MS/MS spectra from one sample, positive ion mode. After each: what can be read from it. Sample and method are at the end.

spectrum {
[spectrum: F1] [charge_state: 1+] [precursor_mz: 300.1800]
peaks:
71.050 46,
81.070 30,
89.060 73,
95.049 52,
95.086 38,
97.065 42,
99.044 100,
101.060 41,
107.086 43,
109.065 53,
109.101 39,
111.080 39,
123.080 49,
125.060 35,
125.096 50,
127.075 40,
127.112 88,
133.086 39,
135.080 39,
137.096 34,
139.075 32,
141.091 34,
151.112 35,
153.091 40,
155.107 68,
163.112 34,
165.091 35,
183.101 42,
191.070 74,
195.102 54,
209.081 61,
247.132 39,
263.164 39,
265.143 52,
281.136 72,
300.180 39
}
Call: Composition C15H26NO5+; not identified further. Estimated probability 0.97. tR 123 s.
Peaks: 71.050: C4H7O+ | 81.070: C6H9+ | 89.060: C4H9O2+ | 95.049: C6H7O+ | 95.086: C7H11+ | 97.065: C6H9O+ | 99.044: C5H7O2+ | 101.060: C5H9O2+ loss of C10H17NO3 | 107.086: C8H11+ loss of C7H15NO5 | 109.065: C7H9O+ loss of C8H17NO4 | 109.101: C8H13+ loss of C7H13NO5 | 111.080: C7H11O+ loss of C8H15NO4 | 123.080: C8H11O+ loss of C7H15NO4 | 125.060: C7H9O2+ loss of C8H17NO3 | 125.096: C8H13O+ loss of C7H13NO4 | 127.075: C7H11O2+ loss of C8H15NO3 | 127.112: C8H15O+ loss of C7H11NO4 | 133.086: C6H13O3+ loss of C9H13NO2 | 135.080: C9H11O+ loss of C6H15NO4 | 137.096: C9H13O+ loss of C6H13NO4 | 139.075: C8H11O2+ loss of C7H15NO3 | 141.091: C8H13O2+ loss of C7H13NO3 | 151.112: C10H15O+ loss of C5H11NO4 | 153.091: C9H13O2+ loss of C6H13NO3 | 155.107: C9H15O2+ loss of C6H11NO3 | 163.112: C11H15O+ loss of C4H11NO4 | 165.091: C10H13O2+ loss of C5H13NO3 | 183.101: C10H15O3+ loss of C5H11NO2 | 195.102: C11H15O3+ loss of C4H11NO2 | 247.132: C15H19O3+ loss of 2 H2O + NH3 | 265.143: C15H21O4+ loss of H2O + NH3 | 300.180: C15H26NO5+ (precursor)

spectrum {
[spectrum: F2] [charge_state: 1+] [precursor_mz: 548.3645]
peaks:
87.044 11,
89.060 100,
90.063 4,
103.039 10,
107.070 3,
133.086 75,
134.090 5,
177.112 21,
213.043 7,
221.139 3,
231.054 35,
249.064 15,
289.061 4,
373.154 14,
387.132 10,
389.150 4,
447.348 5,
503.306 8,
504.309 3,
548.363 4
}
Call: Likely formula C24H50O12 ([M+NH4]+, ion C24H54NO12+). Class: Organooxygen compounds. Estimated probability 0.94. tR 122 s.
Peaks: 87.044: C4H7O2+ | 89.060: C4H9O2+ | 103.039: C4H7O3+ | 133.086: C6H13O3+ | 177.112: C8H17O4+ | 503.306: C22H47O12+ loss of C2H7N | 548.363: C24H54NO12+ (precursor)

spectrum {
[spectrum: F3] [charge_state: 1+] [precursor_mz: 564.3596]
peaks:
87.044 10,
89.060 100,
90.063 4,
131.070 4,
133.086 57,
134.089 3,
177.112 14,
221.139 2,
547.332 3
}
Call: Putatively dodecaethylene glycol (C24H50O13, [M+NH4]+): OCCOCCOCCOCCOCCOCCOCCOCCOCCOCCOCCOCCO. (Organic oxygen compounds > Organooxygen compounds). tR 124 s.
Peaks: 87.044: C4H7O2+ | 89.060: C4H9O2+ (piece *CCOCCO) | 131.070: C6H11O3+ | 133.086: C6H13O3+ (piece *CCOCCOCCO) | 177.112: C8H17O4+ (piece *CCOCCOCCOCCO) | 221.139: C10H21O5+ (piece *CCOCCOCCOCCOCCO) | 547.332: C24H51O13+ loss of NH3

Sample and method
Sample origin: Homo sapiens
Mass spectrometer: Q Exactive
Run details: material: oral cavity swab; time: day 6; extract: ethanol-water (9:1); method: C18 reverse phase, positive ESI, Q Exactive
